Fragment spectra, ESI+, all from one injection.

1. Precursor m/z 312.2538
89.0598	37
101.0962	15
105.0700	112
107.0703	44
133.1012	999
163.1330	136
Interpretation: Likely formula C18H30O3 ([M+NH4]+, ion C18H34NO3+). Elutes at 641 s.
Peak formulas, by exact mass: 105.0700: C8H9+; 107.0703: C4H11O3+; 133.1012: C10H13+; 163.1330: C8H19O3+

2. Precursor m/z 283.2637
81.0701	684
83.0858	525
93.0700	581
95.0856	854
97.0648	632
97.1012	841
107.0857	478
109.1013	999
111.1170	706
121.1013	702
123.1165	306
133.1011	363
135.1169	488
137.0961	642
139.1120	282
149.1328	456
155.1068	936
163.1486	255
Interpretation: C18H34O2, [M+H]+: FA 18:1 or an isomer (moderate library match). Double-bond position and branching are not determined. Elutes at 642 s.
Peak formulas, by exact mass: 81.0701: C6H9+; 83.0858: C6H11+; 93.0700: C7H9+; 95.0856: C7H11+; 97.0648: C6H9O+; 97.1012: C7H13+; 107.0857: C8H11+; 109.1013: C8H13+; 111.1170: C8H15+; 121.1013: C9H13+; 123.1165: C9H15+; 133.1011: C10H13+; 135.1169: C10H15+; 139.1120: C9H15O+; 149.1328: C11H17+

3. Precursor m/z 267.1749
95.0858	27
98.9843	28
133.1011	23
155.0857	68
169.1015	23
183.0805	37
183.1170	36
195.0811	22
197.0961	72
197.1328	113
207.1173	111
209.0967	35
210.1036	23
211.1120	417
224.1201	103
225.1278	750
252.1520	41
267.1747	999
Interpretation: Ion formula C19H23O+; adduct and structure open. Elutes at 645 s.
Peak formulas, by exact mass: 155.0857: C12H11+; 183.0805: C13H11O+ (loss of C6H12); 183.1170: C14H15+ (loss of C5H8O); 197.0961: C14H13O+ (loss of C5H10); 197.1328: C15H17+ (loss of C4H6O); 207.1173: C16H15+ (loss of C3H8O); 209.0967: C15H13O+ (loss of C4H10); 211.1120: C15H15O+ (loss of C4H8); 224.1201: C16H16O+•; 225.1278: C16H17O+ (loss of C3H6); 267.1747: C19H23O+ precursor

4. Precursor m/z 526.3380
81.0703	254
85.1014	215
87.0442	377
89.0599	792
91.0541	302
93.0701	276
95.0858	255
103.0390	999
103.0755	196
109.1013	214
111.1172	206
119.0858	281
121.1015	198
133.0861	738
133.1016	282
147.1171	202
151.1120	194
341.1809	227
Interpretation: Ion formula C28H48NO8+; adduct and structure open. Elutes at 645 s.
Peak formulas, by exact mass: 81.0703: C6H9+; 85.1014: C6H13+; 87.0442: C4H7O2+; 91.0541: C7H7+; 93.0701: C7H9+; 95.0858: C7H11+; 103.0390: C4H7O3+; 103.0755: C5H11O2+; 109.1013: C8H13+; 111.1172: C8H15+; 119.0858: C9H11+; 121.1015: C9H13+; 133.1016: C10H13+; 147.1171: C11H15+; 151.1120: C10H15O+

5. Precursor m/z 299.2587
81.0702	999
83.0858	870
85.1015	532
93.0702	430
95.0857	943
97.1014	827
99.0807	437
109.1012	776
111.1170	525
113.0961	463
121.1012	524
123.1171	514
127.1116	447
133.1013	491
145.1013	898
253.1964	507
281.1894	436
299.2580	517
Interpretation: Ion formula C18H35O3+; adduct and structure open. Elutes at 646 s.
Peak formulas, by exact mass: 81.0702: C6H9+; 83.0858: C6H11+; 85.1015: C6H13+; 93.0702: C7H9+; 95.0857: C7H11+; 97.1014: C7H13+; 99.0807: C6H11O+; 109.1012: C8H13+; 111.1170: C8H15+; 113.0961: C7H13O+; 121.1012: C9H13+; 123.1171: C9H15+; 127.1116: C8H15O+; 133.1013: C10H13+; 145.1013: C11H13+; 299.2580: C18H35O3+ precursor

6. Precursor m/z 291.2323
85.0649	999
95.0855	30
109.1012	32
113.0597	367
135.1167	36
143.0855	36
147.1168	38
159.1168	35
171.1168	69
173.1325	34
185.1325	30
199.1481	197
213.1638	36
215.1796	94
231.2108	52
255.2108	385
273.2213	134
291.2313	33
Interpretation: Ion formula C19H31O2+; adduct and structure open. Elutes at 647 s.
Peak formulas, by exact mass: 85.0649: C5H9O+; 113.0597: C6H9O2+; 215.1796: C16H23+ (loss of C3H8O2); 231.2108: C17H27+ (loss of C2H4O2); 255.2108: C19H27+ (loss of 2 H2O); 273.2213: C19H29O+ (loss of H2O); 291.2313: C19H31O2+ precursor

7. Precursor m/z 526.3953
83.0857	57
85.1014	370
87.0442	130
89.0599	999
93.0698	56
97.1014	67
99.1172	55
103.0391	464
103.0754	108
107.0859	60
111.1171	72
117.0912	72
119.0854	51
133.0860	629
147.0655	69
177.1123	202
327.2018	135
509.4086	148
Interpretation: Likely formula C26H52O9 ([M+NH4]+, ion C26H56NO9+). Elutes at 651 s.
Chance of each structure for C26H52O9 [M+NH4]+: CCCCCCCCCCCCOCCOCCOCCOCCOCCOCCOCC(=O)O, p=18%; not listed, p=82%
Peak formulas, by exact mass: 83.0857: C6H11+; 85.1014: C6H13+; 87.0442: C4H7O2+; 89.0599: C4H9O2+; 93.0698: C7H9+; 97.1014: C7H13+; 99.1172: C7H15+; 103.0391: C4H7O3+; 103.0754: C5H11O2+; 107.0859: C8H11+; 111.1171: C8H15+; 117.0912: C6H13O2+; 119.0854: C9H11+; 133.0860: C6H13O3+; 147.0655: C6H11O4+; 177.1123: C8H17O4+; 327.2018: C14H31O8+

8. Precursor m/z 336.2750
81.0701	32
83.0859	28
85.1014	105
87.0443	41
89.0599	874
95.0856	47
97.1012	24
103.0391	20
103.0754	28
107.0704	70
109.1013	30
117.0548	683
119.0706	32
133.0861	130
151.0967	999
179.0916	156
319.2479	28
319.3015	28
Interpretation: Likely formula C17H34O5 ([M+NH4]+, ion C17H38NO5+). Elutes at 651 s.
Peak formulas, by exact mass: 85.1014: C6H13+; 87.0443: C4H7O2+; 95.0856: C7H11+; 107.0704: C4H11O3+; 117.0548: C5H9O3+; 151.0967: C6H15O4+; 179.0916: C7H15O5+

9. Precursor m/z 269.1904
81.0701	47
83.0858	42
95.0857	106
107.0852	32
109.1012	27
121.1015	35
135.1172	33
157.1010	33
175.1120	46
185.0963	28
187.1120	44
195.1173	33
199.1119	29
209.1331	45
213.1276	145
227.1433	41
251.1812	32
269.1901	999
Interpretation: Ion formula C19H25O+; adduct and structure open. Elutes at 654 s.
Peak formulas, by exact mass: 81.0701: C6H9+; 83.0858: C6H11+; 95.0857: C7H11+; 107.0852: C8H11+; 109.1012: C8H13+; 121.1015: C9H13+; 135.1172: C10H15+; 157.1010: C12H13+; 175.1120: C12H15O+ (loss of C7H10); 185.0963: C13H13O+ (loss of C6H12); 187.1120: C13H15O+ (loss of C6H10); 195.1173: C15H15+ (loss of C4H10O); 199.1119: C14H15O+ (loss of C5H10); 209.1331: C16H17+ (loss of C3H8O); 213.1276: C15H17O+ (loss of C4H8); 227.1433: C16H19O+ (loss of C3H6); 269.1901: C19H25O+ precursor

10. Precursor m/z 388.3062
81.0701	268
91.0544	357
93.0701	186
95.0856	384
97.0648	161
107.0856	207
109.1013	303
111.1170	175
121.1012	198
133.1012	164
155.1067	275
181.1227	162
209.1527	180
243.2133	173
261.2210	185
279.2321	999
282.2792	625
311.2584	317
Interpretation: Ion formula C21H42NO5+; adduct and structure open. Elutes at 658 s.
Peak formulas, by exact mass: 81.0701: C6H9+; 91.0544: C7H7+; 93.0701: C7H9+; 95.0856: C7H11+; 97.0648: C6H9O+; 107.0856: C8H11+; 109.1013: C8H13+; 111.1170: C8H15+; 121.1012: C9H13+; 133.1012: C10H13+; 155.1067: C9H15O2+; 181.1227: C11H17O2+; 261.2210: C18H29O+; 279.2321: C18H31O2+; 282.2792: C18H36NO+; 311.2584: C19H35O3+ (loss of C2H7NO2)

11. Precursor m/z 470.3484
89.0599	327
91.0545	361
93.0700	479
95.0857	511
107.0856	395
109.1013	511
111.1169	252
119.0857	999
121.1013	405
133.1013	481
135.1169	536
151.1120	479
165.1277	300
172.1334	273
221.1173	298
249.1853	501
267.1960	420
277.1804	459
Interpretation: Ion formula C26H48NO6+; adduct and structure open. Elutes at 658 s.
Peak formulas, by exact mass: 91.0545: C7H7+; 93.0700: C7H9+; 95.0857: C7H11+; 107.0856: C8H11+; 109.1013: C8H13+; 111.1169: C8H15+; 119.0857: C9H11+; 121.1013: C9H13+; 133.1013: C10H13+; 135.1169: C10H15+; 151.1120: C10H15O+; 165.1277: C11H17O+; 172.1334: C9H18NO2+; 221.1173: C13H17O3+; 249.1853: C16H25O2+; 267.1960: C16H27O3+

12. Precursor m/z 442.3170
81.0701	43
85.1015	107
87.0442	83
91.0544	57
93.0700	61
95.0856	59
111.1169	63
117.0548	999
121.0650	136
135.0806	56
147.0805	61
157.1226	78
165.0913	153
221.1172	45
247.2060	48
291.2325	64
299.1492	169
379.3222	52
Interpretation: Ion formula C24H44NO6+; adduct and structure open. Elutes at 660 s.
Peak formulas, by exact mass: 81.0701: C6H9+; 85.1015: C6H13+; 87.0442: C4H7O2+; 91.0544: C7H7+; 93.0700: C7H9+; 95.0856: C7H11+; 111.1169: C8H15+; 117.0548: C5H9O3+; 121.0650: C8H9O+; 135.0806: C9H11O+; 147.0805: C10H11O+; 157.1226: C9H17O2+; 165.0913: C10H13O2+; 221.1172: C13H17O3+; 247.2060: C17H27O+; 291.2325: C19H31O2+; 299.1492: C15H23O6+

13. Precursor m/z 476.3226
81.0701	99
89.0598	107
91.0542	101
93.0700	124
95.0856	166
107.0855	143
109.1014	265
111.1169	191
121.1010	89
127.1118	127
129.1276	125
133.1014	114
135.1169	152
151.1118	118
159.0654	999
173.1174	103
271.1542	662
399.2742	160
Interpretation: Likely formula C24H42O8 ([M+NH4]+, ion C24H46NO8+). Elutes at 661 s.
Peak formulas, by exact mass: 81.0701: C6H9+; 89.0598: C4H9O2+; 91.0542: C7H7+; 93.0700: C7H9+; 95.0856: C7H11+; 107.0855: C8H11+; 109.1014: C8H13+; 111.1169: C8H15+; 121.1010: C9H13+; 127.1118: C8H15O+; 129.1276: C8H17O+; 133.1014: C10H13+; 135.1169: C10H15+; 151.1118: C10H15O+; 159.0654: C7H11O4+; 173.1174: C9H17O3+; 271.1542: C14H23O5+; 399.2742: C22H39O6+ (loss of C2H7NO2)

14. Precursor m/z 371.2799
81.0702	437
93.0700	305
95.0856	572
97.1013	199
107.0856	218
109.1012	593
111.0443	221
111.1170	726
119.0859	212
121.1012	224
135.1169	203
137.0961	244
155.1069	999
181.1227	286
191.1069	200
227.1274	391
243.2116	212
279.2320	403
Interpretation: Ion formula probably C21H39O5+. Elutes at 661 s.
Peak formulas, by exact mass: 81.0702: C6H9+; 93.0700: C7H9+; 95.0856: C7H11+; 97.1013: C7H13+; 107.0856: C8H11+; 109.1012: C8H13+; 111.0443: C6H7O2+; 111.1170: C8H15+; 119.0859: C9H11+; 121.1012: C9H13+; 135.1169: C10H15+; 137.0961: C9H13O+; 155.1069: C9H15O2+; 181.1227: C11H17O2+; 191.1069: C12H15O2+; 227.1274: C12H19O4+; 243.2116: C18H27+; 279.2320: C18H31O2+ (loss of C3H8O3)

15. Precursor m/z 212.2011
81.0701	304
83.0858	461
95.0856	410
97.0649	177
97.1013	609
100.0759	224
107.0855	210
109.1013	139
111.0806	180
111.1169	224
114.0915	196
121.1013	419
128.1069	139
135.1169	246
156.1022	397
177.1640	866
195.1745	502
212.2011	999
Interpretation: Ion formula C13H26NO+; adduct and structure open. Elutes at 663 s.
Peak formulas, by exact mass: 81.0701: C6H9+; 83.0858: C6H11+; 95.0856: C7H11+; 97.0649: C6H9O+; 97.1013: C7H13+; 100.0759: C5H10NO+; 107.0855: C8H11+; 109.1013: C8H13+; 111.0806: C7H11O+; 111.1169: C8H15+; 114.0915: C6H12NO+ (loss of C7H14); 128.1069: C7H14NO+ (loss of C6H12); 135.1169: C10H15+ (loss of C3H11NO); 177.1640: C13H21+ (loss of H2O + NH3); 195.1745: C13H23O+ (loss of NH3); 212.2011: C13H26NO+ precursor

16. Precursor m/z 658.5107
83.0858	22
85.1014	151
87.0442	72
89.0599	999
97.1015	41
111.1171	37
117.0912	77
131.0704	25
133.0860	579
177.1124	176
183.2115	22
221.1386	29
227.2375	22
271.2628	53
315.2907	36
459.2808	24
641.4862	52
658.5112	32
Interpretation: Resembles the [M+NH4]+ spectrum of Polidocanol (CCCCCCCCCCCCOCCOCCOCCOCCOCCOCCOCCOCCOCCO, m/z 600.4681); the precursor differs by +C3H6O. That gives C33H68O11 ([M+NH4]+). Treat the relationship as a lead only. Elutes at 665 s.
Peak formulas, by exact mass: 83.0858: C6H11+; 85.1014: C6H13+; 87.0442: C4H7O2+; 89.0599: C4H9O2+; 97.1015: C7H13+; 111.1171: C8H15+; 117.0912: C6H13O2+; 131.0704: C6H11O3+; 133.0860: C6H13O3+; 177.1124: C8H17O4+; 221.1386: C10H21O5+; 227.2375: C15H31O+; 271.2628: C17H35O2+; 315.2907: C19H39O3+; 641.4862: C33H69O11+ (loss of NH3); 658.5112: C33H72NO11+ precursor

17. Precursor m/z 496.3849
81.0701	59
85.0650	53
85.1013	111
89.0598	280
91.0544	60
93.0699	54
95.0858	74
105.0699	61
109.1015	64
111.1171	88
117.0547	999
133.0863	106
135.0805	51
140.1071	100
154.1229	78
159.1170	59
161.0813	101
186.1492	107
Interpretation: Likely formula C25H50O8 ([M+NH4]+, ion C25H54NO8+). Elutes at 669 s.
Chance of each structure for C25H50O8 [M+NH4]+: CCCCCCCCCCCCOCCOCCOCCOCCOCCOCC(=O)OC, p=27%; not listed, p=73%
Peak formulas, by exact mass: 81.0701: C6H9+; 85.0650: C5H9O+; 85.1013: C6H13+; 89.0598: C4H9O2+; 91.0544: C7H7+; 93.0699: C7H9+; 95.0858: C7H11+; 105.0699: C8H9+; 109.1015: C8H13+; 111.1171: C8H15+; 117.0547: C5H9O3+; 133.0863: C6H13O3+; 135.0805: C9H11O+; 154.1229: C9H16NO+; 159.1170: C12H15+; 161.0813: C7H13O4+; 186.1492: C10H20NO2+

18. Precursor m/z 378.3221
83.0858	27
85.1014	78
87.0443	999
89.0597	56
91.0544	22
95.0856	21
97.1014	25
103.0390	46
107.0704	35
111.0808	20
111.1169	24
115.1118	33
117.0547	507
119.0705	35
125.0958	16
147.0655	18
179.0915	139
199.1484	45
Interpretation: Likely formula C20H40O5 ([M+NH4]+, ion C20H44NO5+). Elutes at 676 s.
Chance of each structure for C20H40O5 [M+NH4]+: 2-[2-(2-dodecoxyethoxy)ethoxy]ethyl acetate, CCCCCCCCCCCCOCCOCCOCCOC(C)=O, p=7%; methyl 3-[2-(2-dodecoxyethoxy)ethoxy]propanoate, CCCCCCCCCCCCOCCOCCOCCC(=O)OC, p=4%; not listed, p=89%
Peak formulas, by exact mass: 85.1014: C6H13+; 87.0443: C4H7O2+; 103.0390: C4H7O3+; 117.0547: C5H9O3+; 179.0915: C7H15O5+; 199.1484: C15H19+

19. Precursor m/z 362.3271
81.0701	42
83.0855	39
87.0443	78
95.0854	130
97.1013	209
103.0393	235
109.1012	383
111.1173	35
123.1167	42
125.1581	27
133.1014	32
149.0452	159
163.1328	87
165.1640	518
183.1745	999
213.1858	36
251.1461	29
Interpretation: Likely formula C20H40O4 ([M+NH4]+, ion C20H44NO4+). Elutes at 679 s.
Peak formulas, by exact mass: 81.0701: C6H9+; 87.0443: C4H7O2+; 95.0854: C7H11+; 97.1013: C7H13+; 103.0393: C4H7O3+; 109.1012: C8H13+; 123.1167: C9H15+; 163.1328: C8H19O3+; 165.1640: C12H21+; 183.1745: C12H23O+

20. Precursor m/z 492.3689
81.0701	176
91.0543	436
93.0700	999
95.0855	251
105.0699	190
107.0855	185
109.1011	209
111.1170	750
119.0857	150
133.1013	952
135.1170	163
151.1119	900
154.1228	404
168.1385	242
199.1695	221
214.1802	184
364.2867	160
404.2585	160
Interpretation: Ion formula C29H50NO5+; adduct and structure open. Elutes at 681 s.
Peak formulas, by exact mass: 81.0701: C6H9+; 91.0543: C7H7+; 93.0700: C7H9+; 95.0855: C7H11+; 105.0699: C8H9+; 107.0855: C8H11+; 109.1011: C8H13+; 111.1170: C8H15+; 119.0857: C9H11+; 133.1013: C10H13+; 135.1170: C10H15+; 151.1119: C10H15O+; 154.1228: C9H16NO+; 168.1385: C10H18NO+; 199.1695: C12H23O2+; 214.1802: C12H24NO2+

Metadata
Source given for the study: environmental samples
Acquired on: Q Exactive
Preparation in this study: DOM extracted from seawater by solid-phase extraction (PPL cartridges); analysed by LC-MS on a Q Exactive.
Method: Q Exactive LC-MS
Extract: solid-phase extraction (PPL)
Setting: coral reef
Material: coral reef seawater dissolved organic matter
Data set: DOM - Curacao Coral Reef
MassIVE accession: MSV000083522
